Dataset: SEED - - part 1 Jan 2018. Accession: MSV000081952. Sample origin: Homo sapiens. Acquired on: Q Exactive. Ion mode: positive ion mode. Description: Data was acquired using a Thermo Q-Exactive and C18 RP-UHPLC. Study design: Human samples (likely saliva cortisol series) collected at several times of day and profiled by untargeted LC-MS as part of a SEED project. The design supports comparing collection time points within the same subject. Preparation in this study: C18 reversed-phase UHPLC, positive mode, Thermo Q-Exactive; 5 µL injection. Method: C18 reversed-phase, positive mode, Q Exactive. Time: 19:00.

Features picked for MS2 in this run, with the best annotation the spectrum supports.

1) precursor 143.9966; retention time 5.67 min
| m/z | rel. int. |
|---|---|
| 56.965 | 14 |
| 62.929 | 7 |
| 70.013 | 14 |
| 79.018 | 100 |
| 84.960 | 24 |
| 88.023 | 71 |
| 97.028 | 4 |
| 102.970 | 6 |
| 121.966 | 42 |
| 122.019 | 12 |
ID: No annotation.

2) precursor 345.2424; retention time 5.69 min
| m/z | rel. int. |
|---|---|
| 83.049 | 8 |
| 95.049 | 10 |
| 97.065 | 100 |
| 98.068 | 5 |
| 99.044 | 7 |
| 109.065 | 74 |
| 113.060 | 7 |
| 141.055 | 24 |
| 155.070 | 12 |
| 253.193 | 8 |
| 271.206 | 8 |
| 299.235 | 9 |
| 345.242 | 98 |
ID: Composition C22H33O3+; not identified further. Class: Steroids and steroid derivatives.
Fragment ions: 83.049: C5H7O+; 95.049: C6H7O+; 97.065: C6H9O+; 99.044: C5H7O2+; 109.065: C7H9O+; 113.060: C6H9O2+; 141.055: C7H9O3+; 155.070: C8H11O3+; 253.193: C19H25+ loss of C3H8O3; 271.206: C19H27O+ loss of C3H6O2; 299.235: C21H31O+ loss of CH2O2; 345.242: C22H33O3+ precursor

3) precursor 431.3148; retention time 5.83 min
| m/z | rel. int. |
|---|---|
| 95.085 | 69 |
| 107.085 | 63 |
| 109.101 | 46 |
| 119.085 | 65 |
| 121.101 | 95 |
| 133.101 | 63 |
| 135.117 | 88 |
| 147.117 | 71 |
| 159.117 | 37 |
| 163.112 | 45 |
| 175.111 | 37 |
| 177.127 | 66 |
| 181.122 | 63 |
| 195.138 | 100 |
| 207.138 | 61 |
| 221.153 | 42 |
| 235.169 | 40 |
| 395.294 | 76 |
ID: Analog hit: Obeticholic acid | CCC1C(O)C2C3CCC(C(C)CCC(=O)O)C3(C)CCC2C2(C)CCC(O)CC12 | [M+H-2H2O]+ | delta +46.0055 | +CH2O2. 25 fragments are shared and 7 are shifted. That gives C27H43O4+. The scaffold is a hypothesis.
Fragment ions: 95.085: C7H11+; 107.085: C8H11+; 109.101: C8H13+; 119.085: C9H11+; 121.101: C9H13+; 133.101: C10H13+; 135.117: C10H15+; 147.117: C11H15+; 159.117: C12H15+; 163.112: C11H15O+; 175.111: C12H15O+; 177.127: C12H17O+; 181.122: C11H17O2+; 195.138: C12H19O2+; 207.138: C13H19O2+; 221.153: C14H21O2+; 235.169: C15H23O2+

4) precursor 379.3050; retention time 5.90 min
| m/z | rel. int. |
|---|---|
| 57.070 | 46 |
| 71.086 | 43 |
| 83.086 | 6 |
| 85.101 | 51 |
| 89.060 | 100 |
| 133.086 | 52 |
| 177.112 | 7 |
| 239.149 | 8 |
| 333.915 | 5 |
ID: Composition C20H43O6+; not identified further. Class: Organooxygen compounds.
Fragment ions: 57.070: C4H9+; 71.086: C5H11+; 83.086: C6H11+; 85.101: C6H13+; 89.060: C4H9O2+; 133.086: C6H13O3+; 177.112: C8H17O4+; 239.149: C10H23O6+

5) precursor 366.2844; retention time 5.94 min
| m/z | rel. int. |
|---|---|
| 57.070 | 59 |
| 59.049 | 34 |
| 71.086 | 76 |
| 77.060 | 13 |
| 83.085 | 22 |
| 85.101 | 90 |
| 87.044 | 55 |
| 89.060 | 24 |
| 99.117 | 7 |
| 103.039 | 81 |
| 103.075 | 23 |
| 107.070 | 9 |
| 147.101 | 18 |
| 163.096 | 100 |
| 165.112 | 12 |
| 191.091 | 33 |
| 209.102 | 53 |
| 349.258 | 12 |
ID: C18H40NO6+; most likely C18H36O6 as [M+NH4]+. No structure assigned. Class: Carboxylic acids and derivatives.
Structure candidates for C18H36O6 [M+NH4]+, most likely first: 0.44 2-[2-[2-(2-decoxyethoxy)ethoxy]ethoxy]acetic acid, CCCCCCCCCCOCCOCCOCCOCC(=O)O; 0.56 something else
Fragment ions: 57.070: C4H9+; 59.049: C3H7O+; 71.086: C5H11+; 77.060: C3H9O2+; 83.085: C6H11+; 85.101: C6H13+; 87.044: C4H7O2+; 89.060: C4H9O2+; 99.117: C7H15+; 103.039: C4H7O3+; 103.075: C5H11O2+; 107.070: C4H11O3+; 147.101: C7H15O3+; 163.096: C7H15O4+; 165.112: C7H17O4+; 191.091: C8H15O5+; 209.102: C8H17O6+; 349.258: C18H37O6+ loss of NH3

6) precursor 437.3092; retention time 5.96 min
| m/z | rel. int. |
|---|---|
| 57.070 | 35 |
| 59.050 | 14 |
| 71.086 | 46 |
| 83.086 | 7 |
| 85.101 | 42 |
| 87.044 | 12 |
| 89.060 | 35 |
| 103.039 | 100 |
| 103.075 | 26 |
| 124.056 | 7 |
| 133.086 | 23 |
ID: C22H45O8+; most likely C22H44O8 as [M+H]+. No structure assigned.
Structure candidates for C22H44O8 [M+H]+, most likely first: 0.23 CCCCCCCCCCOCCOCCOCCOCCOCCOCC(=O)O; 0.77 something else
Fragment ions: 57.070: C4H9+; 59.050: C3H7O+; 71.086: C5H11+; 83.086: C6H11+; 85.101: C6H13+; 87.044: C4H7O2+; 89.060: C4H9O2+; 103.039: C4H7O3+; 103.075: C5H11O2+; 133.086: C6H13O3+

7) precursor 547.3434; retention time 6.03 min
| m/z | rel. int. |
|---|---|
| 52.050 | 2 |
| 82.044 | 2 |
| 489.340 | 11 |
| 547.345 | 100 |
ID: C26H52NaO10+; most likely C26H52O10 as [M+Na]+. No structure assigned. Class: Carboxylic acids and derivatives. Another ion of the same compound would help confirm this.

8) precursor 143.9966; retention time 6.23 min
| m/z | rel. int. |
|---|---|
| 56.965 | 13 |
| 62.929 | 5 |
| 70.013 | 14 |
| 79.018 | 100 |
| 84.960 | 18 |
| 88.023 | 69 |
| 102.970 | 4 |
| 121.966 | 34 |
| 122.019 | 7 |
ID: No confident match or formula.

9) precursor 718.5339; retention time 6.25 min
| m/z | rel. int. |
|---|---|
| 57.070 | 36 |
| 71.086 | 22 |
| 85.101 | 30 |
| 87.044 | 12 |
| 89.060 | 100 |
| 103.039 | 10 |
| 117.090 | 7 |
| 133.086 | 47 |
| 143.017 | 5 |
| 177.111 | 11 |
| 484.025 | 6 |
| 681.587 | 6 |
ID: C35H76NO13+; most likely C35H72O13 as [M+NH4]+. No structure assigned. Class: Organooxygen compounds.
Structure candidates for C35H72O13 [M+NH4]+, most likely first: 0.48 CCCCCCCCCCCOCCOCCOCCOCCOCCOCCOCCOCCOCCOCCOCCOCCO; 0.52 something else
Fragment ions: 57.070: C4H9+; 71.086: C5H11+; 85.101: C6H13+; 87.044: C4H7O2+; 89.060: C4H9O2+; 103.039: C4H7O3+; 117.090: C6H13O2+; 133.086: C6H13O3+; 177.111: C8H17O4+

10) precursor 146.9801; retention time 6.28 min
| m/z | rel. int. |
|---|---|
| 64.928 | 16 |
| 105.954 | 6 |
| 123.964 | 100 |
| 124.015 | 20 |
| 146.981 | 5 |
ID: Not annotated.

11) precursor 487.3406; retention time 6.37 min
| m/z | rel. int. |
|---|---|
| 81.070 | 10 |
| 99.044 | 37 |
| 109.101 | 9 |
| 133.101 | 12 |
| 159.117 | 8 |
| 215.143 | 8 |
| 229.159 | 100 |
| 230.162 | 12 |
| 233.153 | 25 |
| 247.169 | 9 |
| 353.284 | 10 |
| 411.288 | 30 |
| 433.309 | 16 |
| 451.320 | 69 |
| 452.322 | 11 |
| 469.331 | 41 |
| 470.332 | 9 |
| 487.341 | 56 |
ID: Composition C30H47O5+; not identified further.
Fragment ions: 81.070: C6H9+; 99.044: C5H7O2+; 109.101: C8H13+; 133.101: C10H13+; 159.117: C12H15+; 215.143: C15H19O+; 229.159: C16H21O+; 233.153: C15H21O2+; 247.169: C16H23O2+; 353.284: C25H37O+; 411.288: C27H39O3+ loss of C3H8O2; 433.309: C30H41O2+ loss of 3 H2O; 451.320: C30H43O3+ loss of 2 H2O; 469.331: C30H45O4+ loss of H2O; 487.341: C30H47O5+ precursor

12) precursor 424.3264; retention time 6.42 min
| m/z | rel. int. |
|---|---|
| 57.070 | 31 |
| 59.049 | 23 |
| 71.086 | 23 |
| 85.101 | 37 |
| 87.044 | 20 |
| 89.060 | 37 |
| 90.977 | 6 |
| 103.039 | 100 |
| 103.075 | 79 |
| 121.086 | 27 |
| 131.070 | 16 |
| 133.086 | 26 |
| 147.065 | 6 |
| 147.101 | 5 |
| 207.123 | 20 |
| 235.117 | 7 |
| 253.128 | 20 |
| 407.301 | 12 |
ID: C21H46NO7+; most likely C21H42O7 as [M+NH4]+. No structure assigned.
Structure candidates for C21H42O7 [M+NH4]+, most likely first: 0.50 CCCCCCCCCCCOCCOCCOCCOCCOCC(=O)O; 0.50 something else
Fragment ions: 57.070: C4H9+; 59.049: C3H7O+; 71.086: C5H11+; 85.101: C6H13+; 87.044: C4H7O2+; 89.060: C4H9O2+; 103.039: C4H7O3+; 103.075: C5H11O2+; 121.086: C5H13O3+; 131.070: C6H11O3+; 133.086: C6H13O3+; 147.065: C6H11O4+; 147.101: C7H15O3+; 207.123: C9H19O5+; 253.128: C10H21O7+; 407.301: C21H43O7+ loss of NH3

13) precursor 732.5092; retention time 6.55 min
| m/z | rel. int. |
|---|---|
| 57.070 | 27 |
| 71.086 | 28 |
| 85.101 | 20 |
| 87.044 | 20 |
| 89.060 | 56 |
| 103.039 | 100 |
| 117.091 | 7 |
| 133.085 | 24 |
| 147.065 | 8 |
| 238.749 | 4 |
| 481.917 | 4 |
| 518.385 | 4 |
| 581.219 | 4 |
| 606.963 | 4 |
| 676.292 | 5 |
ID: C35H74NO14+; most likely C35H70O14 as [M+NH4]+. No structure assigned. Class: Carboxylic acids and derivatives.
Structure candidates for C35H70O14 [M+NH4]+, most likely first: 0.16 CCCCCCCCCCCOCCOCCOCCOCCOCCOCCOCCOCCOCCOCCOCCOCC(=O)O (in silico); 0.05 CCCCCCCOCCOCCOCCOCCOCCOCCOCCOCCOCCOCCOCCOCC(=O)OC(C)(C)C; 0.04 CCCCCCCCCCOCCOCCOCCOCCOCCOCCOCCOCCOCCOCCOCCOCC(=O)OC; 0.75 something else
Fragment ions: 57.070: C4H9+; 71.086: C5H11+; 85.101: C6H13+; 87.044: C4H7O2+; 89.060: C4H9O2+; 103.039: C4H7O3+; 117.091: C6H13O2+; 133.085: C6H13O3+; 147.065: C6H11O4+

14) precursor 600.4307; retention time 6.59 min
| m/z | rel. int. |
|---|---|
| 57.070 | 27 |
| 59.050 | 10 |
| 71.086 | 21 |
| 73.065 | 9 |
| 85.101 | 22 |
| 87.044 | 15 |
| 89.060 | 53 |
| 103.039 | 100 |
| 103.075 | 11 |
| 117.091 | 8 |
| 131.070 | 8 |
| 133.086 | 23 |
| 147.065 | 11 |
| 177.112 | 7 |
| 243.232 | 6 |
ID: C29H62NO11+; most likely C29H58O11 as [M+NH4]+. No structure assigned.
Structure candidates for C29H58O11 [M+NH4]+, most likely first: 0.19 CCCCCCCCCCCOCCOCCOCCOCCOCCOCCOCCOCCOCC(=O)O (in silico); 0.81 something else
Fragment ions: 57.070: C4H9+; 59.050: C3H7O+; 71.086: C5H11+; 73.065: C4H9O+; 85.101: C6H13+; 87.044: C4H7O2+; 89.060: C4H9O2+; 103.039: C4H7O3+; 103.075: C5H11O2+; 117.091: C6H13O2+; 131.070: C6H11O3+; 133.086: C6H13O3+; 147.065: C6H11O4+; 177.112: C8H17O4+; 243.232: C15H31O2+

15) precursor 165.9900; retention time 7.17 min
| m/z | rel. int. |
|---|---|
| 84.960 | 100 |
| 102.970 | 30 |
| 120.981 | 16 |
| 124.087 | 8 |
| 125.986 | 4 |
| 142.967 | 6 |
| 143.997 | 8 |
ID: Unassigned.

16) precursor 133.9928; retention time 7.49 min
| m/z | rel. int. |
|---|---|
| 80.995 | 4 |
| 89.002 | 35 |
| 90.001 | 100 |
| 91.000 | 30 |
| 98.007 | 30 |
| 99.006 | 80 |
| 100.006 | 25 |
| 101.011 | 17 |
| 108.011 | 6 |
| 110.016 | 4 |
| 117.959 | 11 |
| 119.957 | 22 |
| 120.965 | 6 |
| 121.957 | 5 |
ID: Not annotated.

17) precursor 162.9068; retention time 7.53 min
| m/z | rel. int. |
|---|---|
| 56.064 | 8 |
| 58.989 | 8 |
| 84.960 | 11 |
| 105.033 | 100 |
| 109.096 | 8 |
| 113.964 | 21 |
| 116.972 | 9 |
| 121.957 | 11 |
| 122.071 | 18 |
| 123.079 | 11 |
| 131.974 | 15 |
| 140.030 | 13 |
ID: No annotation.

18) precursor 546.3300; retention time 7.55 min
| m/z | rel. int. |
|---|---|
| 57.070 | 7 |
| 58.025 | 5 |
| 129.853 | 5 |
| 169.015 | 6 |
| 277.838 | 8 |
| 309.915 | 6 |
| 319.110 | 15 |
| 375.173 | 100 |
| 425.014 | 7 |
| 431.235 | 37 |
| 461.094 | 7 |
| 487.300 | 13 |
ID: No annotation.

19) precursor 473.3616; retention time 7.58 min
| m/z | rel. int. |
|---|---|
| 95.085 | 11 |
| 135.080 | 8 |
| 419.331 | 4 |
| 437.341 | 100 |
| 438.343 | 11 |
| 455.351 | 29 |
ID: Composition C30H49O4+; not identified further.
Fragment ions: 95.085: C7H11+; 135.080: C9H11O+; 419.331: C30H43O+ loss of 3 H2O; 437.341: C30H45O2+ loss of 2 H2O; 455.351: C30H47O3+ loss of H2O

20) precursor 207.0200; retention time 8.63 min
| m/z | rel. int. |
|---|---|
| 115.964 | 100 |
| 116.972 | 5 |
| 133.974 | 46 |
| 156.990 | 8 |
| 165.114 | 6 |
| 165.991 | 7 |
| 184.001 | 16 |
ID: No annotation.
